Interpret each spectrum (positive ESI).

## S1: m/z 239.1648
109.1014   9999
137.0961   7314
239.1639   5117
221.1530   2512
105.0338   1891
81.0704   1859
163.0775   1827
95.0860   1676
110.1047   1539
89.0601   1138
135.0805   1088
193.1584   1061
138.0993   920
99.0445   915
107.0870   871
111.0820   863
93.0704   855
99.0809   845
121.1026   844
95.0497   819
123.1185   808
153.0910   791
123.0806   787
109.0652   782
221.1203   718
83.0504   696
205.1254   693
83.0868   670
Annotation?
Likely formula C14H22O3 ([M+H]+, ion C14H23O3+). Elutes at 4.5 min.
Fragment ions: m/z 81.0704 C6H9+ | m/z 93.0704 C7H9+ | m/z 95.0497 C6H7O+ | m/z 95.0860 C7H11+ | m/z 99.0445 C5H7O2+ | m/z 99.0809 C6H11O+ | m/z 105.0338 C7H5O+ | m/z 109.0652 C7H9O+ | m/z 109.1014 C8H13+ | m/z 123.0806 C8H11O+ | m/z 135.0805 C9H11O+ | m/z 137.0961 C9H13O+ | m/z 153.0910 C9H13O2+ loss of C5H10O | m/z 193.1584 C13H21O+ loss of CH2O2 | m/z 221.1530 C14H21O2+ loss of H2O | m/z 239.1639 precursor

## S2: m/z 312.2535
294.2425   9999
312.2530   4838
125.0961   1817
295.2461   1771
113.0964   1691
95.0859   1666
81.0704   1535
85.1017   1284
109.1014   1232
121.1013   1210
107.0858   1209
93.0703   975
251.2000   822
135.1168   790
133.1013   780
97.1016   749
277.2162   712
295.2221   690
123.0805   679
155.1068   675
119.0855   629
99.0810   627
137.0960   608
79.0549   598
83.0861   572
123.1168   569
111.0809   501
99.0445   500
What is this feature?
Ion formula C18H34NO3+; adduct and structure open. Elutes at 4.7 min.
Fragment ions: m/z 79.0549 C6H7+ | m/z 81.0704 C6H9+ | m/z 83.0861 C6H11+ | m/z 85.1017 C6H13+ | m/z 93.0703 C7H9+ | m/z 95.0859 C7H11+ | m/z 97.1016 C7H13+ | m/z 99.0445 C5H7O2+ | m/z 99.0810 C6H11O+ | m/z 107.0858 C8H11+ | m/z 109.1014 C8H13+ | m/z 111.0809 C7H11O+ | m/z 113.0964 C7H13O+ | m/z 119.0855 C9H11+ | m/z 121.1013 C9H13+ | m/z 123.0805 C8H11O+ | m/z 123.1168 C9H15+ | m/z 125.0961 C8H13O+ | m/z 135.1168 C10H15+ | m/z 137.0960 C9H13O+ | m/z 155.1068 C9H15O2+ | m/z 251.2000 C16H27O2+ loss of C2H7NO | m/z 277.2162 C18H29O2+ loss of H2O + NH3 | m/z 294.2425 C18H32NO2+ loss of H2O | m/z 312.2530 precursor

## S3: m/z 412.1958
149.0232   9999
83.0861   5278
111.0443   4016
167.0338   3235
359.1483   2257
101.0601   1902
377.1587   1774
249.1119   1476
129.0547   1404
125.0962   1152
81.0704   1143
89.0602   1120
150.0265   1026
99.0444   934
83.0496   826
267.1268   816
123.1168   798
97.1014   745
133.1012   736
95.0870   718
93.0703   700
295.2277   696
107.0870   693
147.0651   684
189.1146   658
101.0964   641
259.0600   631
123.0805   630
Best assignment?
Likely formula C20H26O8 ([M+NH4]+, ion C20H30NO8+). Elutes at 4.4 min.
Fragment ions: m/z 81.0704 C6H9+ | m/z 83.0496 C5H7O+ | m/z 83.0861 C6H11+ | m/z 89.0602 C4H9O2+ | m/z 93.0703 C7H9+ | m/z 97.1014 C7H13+ | m/z 99.0444 C5H7O2+ | m/z 101.0601 C5H9O2+ | m/z 101.0964 C6H13O+ | m/z 111.0443 C6H7O2+ | m/z 123.0805 C8H11O+ | m/z 123.1168 C9H15+ | m/z 125.0962 C8H13O+ | m/z 129.0547 C6H9O3+ | m/z 147.0651 C6H11O4+ | m/z 149.0232 C8H5O3+ | m/z 167.0338 C8H7O4+ | m/z 249.1119 C14H17O4+ | m/z 359.1483 C20H23O6+ loss of 2 H2O + NH3 | m/z 377.1587 C20H25O7+ loss of H2O + NH3

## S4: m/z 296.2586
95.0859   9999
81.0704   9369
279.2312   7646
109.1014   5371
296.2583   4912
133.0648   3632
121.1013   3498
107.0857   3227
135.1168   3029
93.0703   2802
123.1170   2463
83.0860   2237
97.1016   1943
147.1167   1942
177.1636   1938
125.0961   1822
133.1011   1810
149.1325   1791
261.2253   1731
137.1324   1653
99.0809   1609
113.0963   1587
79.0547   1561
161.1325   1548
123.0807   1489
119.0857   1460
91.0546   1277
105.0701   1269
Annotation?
Ion formula C18H34NO2+; adduct and structure open. Elutes at 4.5 min.
Fragment ions: m/z 79.0547 C6H7+ | m/z 81.0704 C6H9+ | m/z 83.0860 C6H11+ | m/z 91.0546 C7H7+ | m/z 93.0703 C7H9+ | m/z 95.0859 C7H11+ | m/z 97.1016 C7H13+ | m/z 99.0809 C6H11O+ | m/z 105.0701 C8H9+ | m/z 107.0857 C8H11+ | m/z 109.1014 C8H13+ | m/z 113.0963 C7H13O+ | m/z 119.0857 C9H11+ | m/z 121.1013 C9H13+ | m/z 123.0807 C8H11O+ | m/z 123.1170 C9H15+ | m/z 125.0961 C8H13O+ | m/z 133.0648 C9H9O+ | m/z 135.1168 C10H15+ | m/z 137.1324 C10H17+ | m/z 147.1167 C11H15+ | m/z 149.1325 C11H17+ | m/z 161.1325 C12H17+ | m/z 177.1636 C13H21+ | m/z 279.2312 C18H31O2+ loss of NH3 | m/z 296.2583 precursor

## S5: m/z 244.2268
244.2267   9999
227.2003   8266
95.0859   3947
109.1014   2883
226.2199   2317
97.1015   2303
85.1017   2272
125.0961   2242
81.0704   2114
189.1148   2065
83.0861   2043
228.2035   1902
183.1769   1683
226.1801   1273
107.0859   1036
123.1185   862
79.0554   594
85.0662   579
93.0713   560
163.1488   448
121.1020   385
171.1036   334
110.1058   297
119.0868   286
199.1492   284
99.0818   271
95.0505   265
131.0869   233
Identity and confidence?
Ion formula C14H30NO2+; adduct and structure open. Likely class: Organonitrogen compounds. Elutes at 5.0 min.
Fragment ions: m/z 81.0704 C6H9+ | m/z 83.0861 C6H11+ | m/z 85.1017 C6H13+ | m/z 95.0859 C7H11+ | m/z 97.1015 C7H13+ | m/z 107.0859 C8H11+ | m/z 109.1014 C8H13+ | m/z 121.1020 C9H13+ | m/z 125.0961 C8H13O+ | m/z 163.1488 C12H19+ loss of C2H11NO2 | m/z 227.2003 C14H27O2+ loss of NH3 | m/z 244.2267 precursor

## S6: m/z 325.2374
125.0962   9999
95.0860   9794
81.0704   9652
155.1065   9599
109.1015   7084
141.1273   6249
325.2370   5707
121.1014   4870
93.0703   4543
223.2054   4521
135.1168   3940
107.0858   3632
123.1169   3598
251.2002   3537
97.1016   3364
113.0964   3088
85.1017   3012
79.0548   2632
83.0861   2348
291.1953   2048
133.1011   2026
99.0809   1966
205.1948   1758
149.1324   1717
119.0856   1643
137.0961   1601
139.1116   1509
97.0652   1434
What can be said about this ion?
Ion formula C19H33O4+; adduct and structure open. Elutes at 5.0 min.
Fragment ions: m/z 79.0548 C6H7+ | m/z 81.0704 C6H9+ | m/z 83.0861 C6H11+ | m/z 85.1017 C6H13+ | m/z 93.0703 C7H9+ | m/z 95.0860 C7H11+ | m/z 97.0652 C6H9O+ | m/z 97.1016 C7H13+ | m/z 99.0809 C6H11O+ | m/z 107.0858 C8H11+ | m/z 109.1015 C8H13+ | m/z 113.0964 C7H13O+ | m/z 119.0856 C9H11+ | m/z 121.1014 C9H13+ | m/z 123.1169 C9H15+ | m/z 125.0962 C8H13O+ | m/z 135.1168 C10H15+ | m/z 137.0961 C9H13O+ | m/z 139.1116 C9H15O+ | m/z 141.1273 C9H17O+ | m/z 149.1324 C11H17+ | m/z 155.1065 C9H15O2+ | m/z 205.1948 C15H25+ | m/z 223.2054 C15H27O+ | m/z 251.2002 C16H27O2+ loss of C3H6O2 | m/z 291.1953 C18H27O3+ loss of CH6O | m/z 325.2370 precursor

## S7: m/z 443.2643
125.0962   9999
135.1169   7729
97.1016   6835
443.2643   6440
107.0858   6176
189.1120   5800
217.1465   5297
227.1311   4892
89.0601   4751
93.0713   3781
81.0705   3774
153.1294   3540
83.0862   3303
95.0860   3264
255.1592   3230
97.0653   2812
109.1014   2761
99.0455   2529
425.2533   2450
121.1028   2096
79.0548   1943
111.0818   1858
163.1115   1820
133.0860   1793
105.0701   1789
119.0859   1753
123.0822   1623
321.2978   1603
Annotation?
Ion formula C23H39O8+; adduct and structure open. Elutes at 4.5 min.
Fragment ions: m/z 79.0548 C6H7+ | m/z 81.0705 C6H9+ | m/z 83.0862 C6H11+ | m/z 89.0601 C4H9O2+ | m/z 95.0860 C7H11+ | m/z 97.0653 C6H9O+ | m/z 97.1016 C7H13+ | m/z 105.0701 C8H9+ | m/z 107.0858 C8H11+ | m/z 109.1014 C8H13+ | m/z 119.0859 C9H11+ | m/z 125.0962 C8H13O+ | m/z 135.1169 C10H15+ | m/z 163.1115 C11H15O+ | m/z 189.1120 C9H17O4+ | m/z 255.1592 C14H23O4+ | m/z 425.2533 C23H37O7+ loss of H2O | m/z 443.2643 precursor

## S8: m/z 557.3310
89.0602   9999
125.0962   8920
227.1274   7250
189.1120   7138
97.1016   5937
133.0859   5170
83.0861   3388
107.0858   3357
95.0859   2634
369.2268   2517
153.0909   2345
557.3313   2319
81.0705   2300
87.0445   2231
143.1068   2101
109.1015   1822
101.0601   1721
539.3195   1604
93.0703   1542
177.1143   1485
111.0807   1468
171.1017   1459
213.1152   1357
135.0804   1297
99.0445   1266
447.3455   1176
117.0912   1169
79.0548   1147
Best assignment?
Ion formula C29H49O10+; adduct and structure open. This ion alone may not settle the call. Elutes at 4.8 min.
Fragment ions: m/z 79.0548 C6H7+ | m/z 81.0705 C6H9+ | m/z 83.0861 C6H11+ | m/z 87.0445 C4H7O2+ | m/z 89.0602 C4H9O2+ | m/z 93.0703 C7H9+ | m/z 95.0859 C7H11+ | m/z 97.1016 C7H13+ | m/z 99.0445 C5H7O2+ | m/z 101.0601 C5H9O2+ | m/z 107.0858 C8H11+ | m/z 109.1015 C8H13+ | m/z 111.0807 C7H11O+ | m/z 117.0912 C6H13O2+ | m/z 125.0962 C8H13O+ | m/z 135.0804 C9H11O+ | m/z 143.1068 C8H15O2+ | m/z 153.0909 C9H13O2+ | m/z 171.1017 C9H15O3+ | m/z 189.1120 C9H17O4+ | m/z 227.1274 C12H19O4+ | m/z 369.2268 C20H33O6+ | m/z 539.3195 C29H47O9+ loss of H2O | m/z 557.3313 precursor

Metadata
Source given for the study: environmental samples
MS platform: Q Exactive
Study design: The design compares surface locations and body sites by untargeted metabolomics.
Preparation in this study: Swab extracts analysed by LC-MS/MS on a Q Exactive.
This injection: material: car surface swab; area: driver
Study: MS Human habitat Group 3
